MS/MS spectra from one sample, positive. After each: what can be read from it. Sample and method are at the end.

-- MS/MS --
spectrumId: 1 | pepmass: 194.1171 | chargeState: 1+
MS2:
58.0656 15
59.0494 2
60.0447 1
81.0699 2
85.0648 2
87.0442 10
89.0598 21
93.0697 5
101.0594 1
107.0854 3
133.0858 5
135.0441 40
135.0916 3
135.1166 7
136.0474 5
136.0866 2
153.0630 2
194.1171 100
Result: The ion is C11H16NO2+. Confidence 1.00. Observed at 6.7 min.
Peak assignments: 58.0656: C3H8N+ loss of C8H8O2 | 59.0494: C3H7O+ loss of C8H9NO | 81.0699: C6H9+ loss of C5H7NO2 | 85.0648: C5H9O+ loss of C6H7NO | 87.0442: C4H7O2+ loss of C7H9N | 93.0697: C7H9+ loss of C4H7NO2 | 107.0854: C8H11+ loss of C3H5NO2 | 135.0441: C8H7O2+ loss of C3H9N | 135.1166: C10H15+ loss of CHNO2 | 194.1171: precursor
Candidates for C11H16NO2 [M]+, with the chance of each: 0.15 (4-carboxyphenyl)methyl-trimethylazanium, C[N+](C)(C)Cc1ccc(C(=O)O)cc1 | 0.85 other

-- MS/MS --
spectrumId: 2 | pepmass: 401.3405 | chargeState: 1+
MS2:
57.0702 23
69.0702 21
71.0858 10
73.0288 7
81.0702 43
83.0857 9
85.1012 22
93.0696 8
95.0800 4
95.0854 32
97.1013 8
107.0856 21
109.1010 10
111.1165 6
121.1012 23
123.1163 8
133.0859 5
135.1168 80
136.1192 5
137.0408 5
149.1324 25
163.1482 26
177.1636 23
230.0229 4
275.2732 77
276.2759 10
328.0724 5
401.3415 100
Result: The ion is C27H45O2+. Confidence 1.00. Observed at 5.7 min.
Peak assignments: 57.0702: C4H9+ | 69.0702: C5H9+ | 71.0858: C5H11+ | 73.0288: C3H5O2+ | 81.0702: C6H9+ | 83.0857: C6H11+ | 85.1012: C6H13+ | 93.0696: C7H9+ | 95.0854: C7H11+ | 97.1013: C7H13+ | 107.0856: C8H11+ | 109.1010: C8H13+ | 111.1165: C8H15+ | 123.1163: C9H15+ | 135.1168: C10H15+ | 149.1324: C11H17+ | 163.1482: C12H19+ | 177.1636: C13H21+ | 275.2732: C20H35+ loss of C7H10O2 | 401.3415: precursor

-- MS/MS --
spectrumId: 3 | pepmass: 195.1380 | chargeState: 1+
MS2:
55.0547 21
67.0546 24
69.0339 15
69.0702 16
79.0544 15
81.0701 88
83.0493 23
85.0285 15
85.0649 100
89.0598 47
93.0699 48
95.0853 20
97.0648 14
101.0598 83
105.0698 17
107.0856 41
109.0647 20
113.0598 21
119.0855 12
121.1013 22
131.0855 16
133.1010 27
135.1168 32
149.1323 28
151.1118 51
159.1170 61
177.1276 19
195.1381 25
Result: The ion is C12H19O2+. Confidence 1.00. Observed at 6.1 min.
Peak assignments: 55.0547: C4H7+ loss of C8H12O2 | 67.0546: C5H7+ loss of C7H12O2 | 69.0339: C4H5O+ loss of C8H14O | 69.0702: C5H9+ loss of C7H10O2 | 79.0544: C6H7+ loss of C6H12O2 | 81.0701: C6H9+ loss of C6H10O2 | 83.0493: C5H7O+ loss of C7H12O | 85.0285: C4H5O2+ loss of C8H14 | 85.0649: C5H9O+ loss of C7H10O | 93.0699: C7H9+ loss of C5H10O2 | 95.0853: C7H11+ loss of C5H8O2 | 97.0648: C6H9O+ loss of C6H10O | 101.0598: C5H9O2+ loss of C7H10 | 105.0698: C8H9+ loss of C4H10O2 | 107.0856: C8H11+ loss of C4H8O2 | 109.0647: C7H9O+ loss of C5H10O | 113.0598: C6H9O2+ loss of C6H10 | 119.0855: C9H11+ loss of C3H8O2 | 131.0855: C10H11+ loss of C2H8O2 | 135.1168: C10H15+ loss of C2H4O2 | 149.1323: C11H17+ loss of CH2O2 | 151.1118: C10H15O+ loss of C2H4O | 159.1170: C12H15+ loss of 2 H2O | 177.1276: C12H17O+ loss of H2O | 195.1381: precursor

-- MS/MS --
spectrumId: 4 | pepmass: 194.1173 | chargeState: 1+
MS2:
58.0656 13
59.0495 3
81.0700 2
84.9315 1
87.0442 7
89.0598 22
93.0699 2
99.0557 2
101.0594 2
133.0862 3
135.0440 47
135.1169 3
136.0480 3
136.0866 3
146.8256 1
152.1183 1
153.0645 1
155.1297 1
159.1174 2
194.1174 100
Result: The ion is C11H16NO2+. Confidence 1.00. Observed at 6.5 min.
Peak assignments: 58.0656: C3H8N+ loss of C8H8O2 | 59.0495: C3H7O+ loss of C8H9NO | 87.0442: C4H7O2+ loss of C7H9N | 135.0440: C8H7O2+ loss of C3H9N | 135.1169: C10H15+ loss of CHNO2 | 194.1174: precursor
Candidates for C11H16NO2 [M]+, with the chance of each: 0.15 (4-carboxyphenyl)methyl-trimethylazanium, C[N+](C)(C)Cc1ccc(C(=O)O)cc1 | 0.85 other

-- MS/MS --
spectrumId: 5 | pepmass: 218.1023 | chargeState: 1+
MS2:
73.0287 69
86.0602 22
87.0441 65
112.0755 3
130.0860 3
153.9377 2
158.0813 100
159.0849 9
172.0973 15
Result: Ion C9H16NO5+, likely [M+H]+ of C9H15NO5; structure open. Confidence 0.80. Observed at 5.9 min.
Peak assignments: 73.0287: C3H5O2+ loss of C6H11NO3 | 86.0602: C4H8NO+ loss of C5H8O4 | 87.0441: C4H7O2+ loss of C5H9NO3 | 158.0813: C7H12NO3+ loss of C2H4O2 | 172.0973: C8H14NO3+ loss of CH2O2
Candidates for C9H15NO5 [M+H]+, with the chance of each: 0.11 2-[2-acetyloxyethyl(formyl)amino]ethyl acetate, CC(=O)OCCN(C=O)CCOC(C)=O | 0.89 other

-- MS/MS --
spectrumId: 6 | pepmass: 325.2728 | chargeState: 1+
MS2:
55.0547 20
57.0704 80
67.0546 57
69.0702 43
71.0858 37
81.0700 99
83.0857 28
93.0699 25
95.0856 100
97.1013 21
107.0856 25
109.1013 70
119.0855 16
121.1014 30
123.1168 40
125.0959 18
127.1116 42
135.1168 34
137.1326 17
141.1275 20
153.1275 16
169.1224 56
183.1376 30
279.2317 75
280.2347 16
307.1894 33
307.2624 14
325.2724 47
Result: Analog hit: 8-hydroxy-8-(3-octyloxiran-2-yl)octanoic acid | CCCCCCCCC1OC1C(O)CCCCCCC(=O)O | [M+H-H2O]+ | delta +28.0313 | +C2H4. That gives C20H37O3+. Reads as C2H4 more (chain two carbons longer, or two methyls). The link is tentative. Observed at 5.1 min.
Peak assignments: 55.0547: C4H7+ | 57.0704: C4H9+ | 67.0546: C5H7+ | 69.0702: C5H9+ | 71.0858: C5H11+ | 81.0700: C6H9+ | 83.0857: C6H11+ | 93.0699: C7H9+ | 95.0856: C7H11+ | 97.1013: C7H13+ | 107.0856: C8H11+ | 109.1013: C8H13+ | 119.0855: C9H11+ | 123.1168: C9H15+ | 135.1168: C10H15+ loss of C10H22O3 | 137.1326: C10H17+ loss of C10H20O3 | 141.1275: C9H17O+ loss of C11H20O2 | 153.1275: C10H17O+ loss of C10H20O2 | 183.1376: C11H19O2+ loss of C9H18O | 279.2317: C18H31O2+ loss of C2H6O | 307.2624: C20H35O2+ loss of H2O | 325.2724: precursor

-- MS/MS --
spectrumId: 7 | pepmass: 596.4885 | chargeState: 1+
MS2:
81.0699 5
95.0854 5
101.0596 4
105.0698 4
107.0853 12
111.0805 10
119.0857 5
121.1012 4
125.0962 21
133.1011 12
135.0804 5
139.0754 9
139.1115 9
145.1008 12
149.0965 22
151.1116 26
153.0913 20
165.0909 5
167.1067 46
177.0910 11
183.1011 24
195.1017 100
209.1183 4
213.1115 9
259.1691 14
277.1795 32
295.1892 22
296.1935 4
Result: Ion C35H66NO6+, likely [M+NH4]+ of C35H62O6; structure open. Confidence 0.95. Observed at 6.0 min.
Peak assignments: 81.0699: C6H9+ | 95.0854: C7H11+ | 101.0596: C5H9O2+ | 107.0853: C8H11+ | 111.0805: C7H11O+ | 119.0857: C9H11+ | 139.0754: C8H11O2+ | 139.1115: C9H15O+ | 145.1008: C11H13+ | 149.0965: C10H13O+ | 151.1116: C10H15O+ | 153.0913: C9H13O2+ | 165.0909: C10H13O2+ | 167.1067: C10H15O2+ | 177.0910: C11H13O2+ | 183.1011: C10H15O3+ | 195.1017: C11H15O3+ | 209.1183: C12H17O3+ | 213.1115: C11H17O4+ | 259.1691: C17H23O2+ | 277.1795: C17H25O3+ | 295.1892: C17H27O4+

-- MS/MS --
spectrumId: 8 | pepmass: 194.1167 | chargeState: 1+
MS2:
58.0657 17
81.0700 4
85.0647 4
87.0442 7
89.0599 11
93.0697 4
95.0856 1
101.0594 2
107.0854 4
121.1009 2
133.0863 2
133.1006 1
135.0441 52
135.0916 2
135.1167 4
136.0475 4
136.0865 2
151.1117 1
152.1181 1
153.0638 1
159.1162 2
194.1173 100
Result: The ion is C11H16NO2+. Confidence 1.00. Observed at 7.0 min.
Peak assignments: 58.0657: C3H8N+ loss of C8H8O2 | 81.0700: C6H9+ loss of C5H7NO2 | 85.0647: C5H9O+ loss of C6H7NO | 87.0442: C4H7O2+ loss of C7H9N | 93.0697: C7H9+ loss of C4H7NO2 | 107.0854: C8H11+ loss of C3H5NO2 | 135.0441: C8H7O2+ loss of C3H9N | 135.1167: C10H15+ loss of CHNO2 | 194.1173: precursor
Candidates for C11H16NO2 [M]+, with the chance of each: 0.15 (4-carboxyphenyl)methyl-trimethylazanium, C[N+](C)(C)Cc1ccc(C(=O)O)cc1 | 0.85 other

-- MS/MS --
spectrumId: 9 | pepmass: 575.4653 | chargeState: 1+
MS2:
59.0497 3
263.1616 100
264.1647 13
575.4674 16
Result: No annotation. Observed at 7.0 min.

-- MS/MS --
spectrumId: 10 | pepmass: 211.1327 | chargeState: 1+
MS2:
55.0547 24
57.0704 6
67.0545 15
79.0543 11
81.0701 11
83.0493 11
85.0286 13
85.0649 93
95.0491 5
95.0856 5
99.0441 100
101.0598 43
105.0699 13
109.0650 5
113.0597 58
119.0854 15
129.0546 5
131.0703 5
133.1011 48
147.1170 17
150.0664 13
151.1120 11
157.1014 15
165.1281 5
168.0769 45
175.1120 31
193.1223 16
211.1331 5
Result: The ion is C12H19O3+. Confidence 1.00. Observed at 5.8 min.
Peak assignments: 55.0547: C4H7+ loss of C8H12O3 | 57.0704: C4H9+ loss of C8H10O3 | 67.0545: C5H7+ loss of C7H12O3 | 79.0543: C6H7+ loss of C6H12O3 | 81.0701: C6H9+ loss of C6H10O3 | 83.0493: C5H7O+ loss of C7H12O2 | 85.0286: C4H5O2+ loss of C8H14O | 85.0649: C5H9O+ loss of C7H10O2 | 95.0491: C6H7O+ loss of C6H12O2 | 95.0856: C7H11+ loss of C5H8O3 | 99.0441: C5H7O2+ loss of C7H12O | 101.0598: C5H9O2+ loss of C7H10O | 105.0699: C8H9+ loss of C4H10O3 | 109.0650: C7H9O+ loss of C5H10O2 | 113.0597: C6H9O2+ loss of C6H10O | 119.0854: C9H11+ loss of C3H8O3 | 129.0546: C6H9O3+ loss of C6H10 | 131.0703: C6H11O3+ loss of C6H8 | 147.1170: C11H15+ loss of CH2O2 + H2O | 151.1120: C10H15O+ loss of C2H4O2 | 157.1014: C12H13+ loss of 3 H2O | 165.1281: C11H17O+ loss of CH2O2 | 175.1120: C12H15O+ loss of 2 H2O | 193.1223: C12H17O2+ loss of H2O | 211.1331: precursor

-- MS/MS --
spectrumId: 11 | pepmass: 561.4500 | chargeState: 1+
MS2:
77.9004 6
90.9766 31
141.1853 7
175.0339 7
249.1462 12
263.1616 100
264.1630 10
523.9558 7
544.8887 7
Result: Not annotated. Observed at 6.7 min.

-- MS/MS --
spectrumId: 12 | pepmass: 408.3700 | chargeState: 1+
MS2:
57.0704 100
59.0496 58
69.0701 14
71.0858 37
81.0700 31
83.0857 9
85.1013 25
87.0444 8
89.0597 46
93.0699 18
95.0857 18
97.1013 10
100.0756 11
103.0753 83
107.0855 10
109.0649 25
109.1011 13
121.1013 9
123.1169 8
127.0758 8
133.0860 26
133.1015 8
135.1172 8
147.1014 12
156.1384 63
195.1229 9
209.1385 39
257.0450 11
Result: The ion is C22H50NO5+. Confidence 0.97. Observed at 5.1 min.
Peak assignments: 57.0704: C4H9+ | 59.0496: C3H7O+ | 69.0701: C5H9+ | 71.0858: C5H11+ | 81.0700: C6H9+ | 83.0857: C6H11+ | 85.1013: C6H13+ | 87.0444: C4H7O2+ | 93.0699: C7H9+ | 95.0857: C7H11+ | 97.1013: C7H13+ | 103.0753: C5H11O2+ | 107.0855: C8H11+ | 109.0649: C7H9O+ | 109.1011: C8H13+ | 123.1169: C9H15+ | 127.0758: C7H11O2+ | 135.1172: C10H15+ | 147.1014: C7H15O3+ | 156.1384: C9H18NO+ | 195.1229: C8H19O5+ | 209.1385: C9H21O5+ loss of C13H29N

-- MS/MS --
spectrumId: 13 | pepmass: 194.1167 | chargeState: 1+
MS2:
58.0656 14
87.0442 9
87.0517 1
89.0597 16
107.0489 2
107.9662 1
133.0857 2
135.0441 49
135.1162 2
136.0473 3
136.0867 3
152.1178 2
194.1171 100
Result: The ion is C11H16NO2+. Confidence 1.00. Observed at 6.8 min.
Peak assignments: 58.0656: C3H8N+ loss of C8H8O2 | 87.0442: C4H7O2+ loss of C7H9N | 107.0489: C7H7O+ loss of C4H9NO | 135.0441: C8H7O2+ loss of C3H9N | 135.1162: C10H15+ loss of CHNO2 | 194.1171: precursor
Candidates for C11H16NO2 [M]+, with the chance of each: 0.36 (4-carboxyphenyl)methyl-trimethylazanium, C[N+](C)(C)Cc1ccc(C(=O)O)cc1 | 0.64 other

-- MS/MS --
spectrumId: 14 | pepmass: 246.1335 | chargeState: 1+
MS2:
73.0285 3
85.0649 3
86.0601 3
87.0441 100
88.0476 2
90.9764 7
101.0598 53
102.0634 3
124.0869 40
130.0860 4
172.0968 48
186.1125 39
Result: Ion C11H20NO5+, likely [M+H]+ of C11H19NO5; structure open. Confidence 0.92. Observed at 6.2 min.
Peak assignments: 87.0441: C4H7O2+ loss of C7H13NO3 | 101.0598: C5H9O2+ loss of C6H11NO3 | 172.0968: C8H14NO3+ loss of C3H6O2 | 186.1125: C9H16NO3+ loss of C2H4O2
Candidates for C11H19NO5 [M+H]+, with the chance of each: 0.14 CCC(=O)OCCN(CCOC(C)=O)C(C)=O (in silico) | 0.05 CCC(=O)N(CCOC(C)=O)CCOC(C)=O (in silico) | 0.81 other

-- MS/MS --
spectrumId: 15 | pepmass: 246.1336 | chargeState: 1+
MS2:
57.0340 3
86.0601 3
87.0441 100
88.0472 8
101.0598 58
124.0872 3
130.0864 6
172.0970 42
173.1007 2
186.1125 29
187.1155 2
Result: Ion C11H20NO5+, likely [M+H]+ of C11H19NO5; structure open. Likely class: Carboxylic acids and derivatives. Confidence 0.92. Observed at 5.9 min.
Peak assignments: 87.0441: C4H7O2+ loss of C7H13NO3 | 101.0598: C5H9O2+ loss of C6H11NO3 | 130.0864: C6H12NO2+ loss of C5H8O3 | 172.0970: C8H14NO3+ loss of C3H6O2 | 186.1125: C9H16NO3+ loss of C2H4O2
Candidates for C11H19NO5 [M+H]+, with the chance of each: 0.14 CCC(=O)OCCN(CCOC(C)=O)C(C)=O (in silico) | 0.05 CCC(=O)N(CCOC(C)=O)CCOC(C)=O (in silico) | 0.81 other

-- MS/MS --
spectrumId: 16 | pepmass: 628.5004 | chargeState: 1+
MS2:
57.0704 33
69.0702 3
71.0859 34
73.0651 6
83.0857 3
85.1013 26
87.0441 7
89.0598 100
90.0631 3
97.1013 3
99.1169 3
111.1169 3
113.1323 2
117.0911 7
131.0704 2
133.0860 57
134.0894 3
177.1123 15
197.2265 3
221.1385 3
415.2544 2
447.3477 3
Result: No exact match. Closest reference: Polidocanol, CCCCCCCCCCCCOCCOCCOCCOCCOCCOCCOCCOCCOCCO ([M+NH4]+ 600.4681), shifted by +28.0313 (+C2H4). That gives C32H66O10 ([M+NH4]+). Most simply C2H4 more (chain two carbons longer, or two methyls), position undetermined. Observed at 4.9 min.
Peak assignments: 57.0704: C4H9+ | 69.0702: C5H9+ | 71.0859: C5H11+ | 73.0651: C4H9O+ | 83.0857: C6H11+ | 85.1013: C6H13+ | 87.0441: C4H7O2+ | 89.0598: C4H9O2+ | 97.1013: C7H13+ | 99.1169: C7H15+ | 111.1169: C8H15+ | 113.1323: C8H17+ | 117.0911: C6H13O2+ | 131.0704: C6H11O3+ | 177.1123: C8H17O4+ | 197.2265: C14H29+ | 221.1385: C10H21O5+ | 415.2544: C18H39O10+

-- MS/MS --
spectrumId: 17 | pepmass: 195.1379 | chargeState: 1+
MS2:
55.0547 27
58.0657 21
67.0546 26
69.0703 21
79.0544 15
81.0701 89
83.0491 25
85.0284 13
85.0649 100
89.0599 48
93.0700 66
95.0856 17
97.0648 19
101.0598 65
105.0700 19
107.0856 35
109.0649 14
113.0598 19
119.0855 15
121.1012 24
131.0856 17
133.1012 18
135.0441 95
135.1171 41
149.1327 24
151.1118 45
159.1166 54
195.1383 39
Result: The ion is C12H19O2+. Confidence 1.00. Observed at 6.4 min.
Peak assignments: 55.0547: C4H7+ loss of C8H12O2 | 67.0546: C5H7+ loss of C7H12O2 | 69.0703: C5H9+ loss of C7H10O2 | 79.0544: C6H7+ loss of C6H12O2 | 81.0701: C6H9+ loss of C6H10O2 | 83.0491: C5H7O+ loss of C7H12O | 85.0284: C4H5O2+ loss of C8H14 | 85.0649: C5H9O+ loss of C7H10O | 93.0700: C7H9+ loss of C5H10O2 | 95.0856: C7H11+ loss of C5H8O2 | 97.0648: C6H9O+ loss of C6H10O | 101.0598: C5H9O2+ loss of C7H10 | 105.0700: C8H9+ loss of C4H10O2 | 107.0856: C8H11+ loss of C4H8O2 | 109.0649: C7H9O+ loss of C5H10O | 113.0598: C6H9O2+ loss of C6H10 | 119.0855: C9H11+ loss of C3H8O2 | 131.0856: C10H11+ loss of C2H8O2 | 135.1171: C10H15+ loss of C2H4O2 | 149.1327: C11H17+ loss of CH2O2 | 151.1118: C10H15O+ loss of C2H4O | 159.1166: C12H15+ loss of 2 H2O | 195.1383: precursor

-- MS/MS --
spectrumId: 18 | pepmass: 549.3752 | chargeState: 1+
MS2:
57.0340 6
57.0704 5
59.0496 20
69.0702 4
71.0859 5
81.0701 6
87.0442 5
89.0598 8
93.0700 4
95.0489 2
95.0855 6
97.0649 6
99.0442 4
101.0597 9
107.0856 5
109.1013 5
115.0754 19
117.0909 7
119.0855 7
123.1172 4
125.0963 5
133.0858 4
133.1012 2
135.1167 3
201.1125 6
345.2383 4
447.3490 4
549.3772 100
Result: Ion C30H54NaO7+, likely [M+Na]+ of C30H54O7; structure open. This ion alone may not settle the call. Confidence 0.91. Observed at 5.0 min.
Peak assignments: 57.0340: C3H5O+ | 57.0704: C4H9+ | 59.0496: C3H7O+ | 69.0702: C5H9+ | 71.0859: C5H11+ | 81.0701: C6H9+ | 87.0442: C4H7O2+ | 93.0700: C7H9+ | 95.0489: C6H7O+ | 95.0855: C7H11+ | 97.0649: C6H9O+ | 99.0442: C5H7O2+ | 101.0597: C5H9O2+ | 107.0856: C8H11+ | 109.1013: C8H13+ | 115.0754: C6H11O2+ | 117.0909: C6H13O2+ | 119.0855: C9H11+ | 123.1172: C9H15+ | 135.1167: C10H15+ | 201.1125: C10H17O4+ | 345.2383: C20H34NaO3+ | 447.3490: C28H47O4+ loss of C2H7NaO3 | 549.3772: precursor

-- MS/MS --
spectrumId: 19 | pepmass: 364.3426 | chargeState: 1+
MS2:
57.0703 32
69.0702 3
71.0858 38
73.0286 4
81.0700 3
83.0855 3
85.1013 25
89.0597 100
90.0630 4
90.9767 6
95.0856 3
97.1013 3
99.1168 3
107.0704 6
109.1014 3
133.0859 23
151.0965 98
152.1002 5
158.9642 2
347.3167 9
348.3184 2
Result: Ion C20H46NO4+, likely [M+NH4]+ of C20H42O4; structure open. Confidence 0.97. Observed at 5.0 min.
Peak assignments: 57.0703: C4H9+ | 71.0858: C5H11+ | 85.1013: C6H13+ | 107.0704: C4H11O3+ | 151.0965: C6H15O4+ | 347.3167: C20H43O4+ loss of NH3
Candidates for C20H42O4 [M+NH4]+, with the chance of each: 0.44 2-[2-(2-tetradecoxyethoxy)ethoxy]ethanol, CCCCCCCCCCCCCCOCCOCCOCCO | 0.56 other

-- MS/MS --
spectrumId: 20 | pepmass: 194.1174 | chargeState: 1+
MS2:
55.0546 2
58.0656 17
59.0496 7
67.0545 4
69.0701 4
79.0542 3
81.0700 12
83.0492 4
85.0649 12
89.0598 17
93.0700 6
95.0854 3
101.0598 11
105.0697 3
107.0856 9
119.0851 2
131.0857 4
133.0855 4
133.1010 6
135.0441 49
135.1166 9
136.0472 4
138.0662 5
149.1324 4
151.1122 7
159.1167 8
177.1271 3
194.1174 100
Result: The ion is C11H16NO2+. Confidence 0.99. Observed at 5.4 min.
Peak assignments: 58.0656: C3H8N+ loss of C8H8O2 | 59.0496: C3H7O+ loss of C8H9NO | 67.0545: C5H7+ loss of C6H9NO2 | 69.0701: C5H9+ loss of C6H7NO2 | 79.0542: C6H7+ loss of C5H9NO2 | 81.0700: C6H9+ loss of C5H7NO2 | 83.0492: C5H7O+ loss of C6H9NO | 85.0649: C5H9O+ loss of C6H7NO | 93.0700: C7H9+ loss of C4H7NO2 | 95.0854: C7H11+ loss of C4H5NO2 | 101.0598: C5H9O2+ loss of C6H7N | 105.0697: C8H9+ loss of C3H7NO2 | 107.0856: C8H11+ loss of C3H5NO2 | 131.0857: C10H11+ loss of CH5NO2 | 135.0441: C8H7O2+ loss of C3H9N | 135.1166: C10H15+ loss of CHNO2 | 151.1122: C10H15O+ loss of HNCO | 194.1174: precursor
Candidates, with the chance of each: 0.08 (3-carboxyphenyl)methyl-trimethylazanium, C[N+](C)(C)Cc1cccc(C(=O)O)c1 as [M]+ | 0.07 1,3-Benzodioxolylbutanamine, CCC(N)Cc1ccc2c(c1)OCO2 as [M+H]+ | 0.07 (4-carboxyphenyl)methyl-trimethylazanium, C[N+](C)(C)Cc1ccc(C(=O)O)cc1 as [M]+ | 0.78 other

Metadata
Organism: Homo sapiens
Acquired on: Q Exactive
Time: day 2
Material: oral cavity swab
Extract: ethanol-water (9:1)
Method: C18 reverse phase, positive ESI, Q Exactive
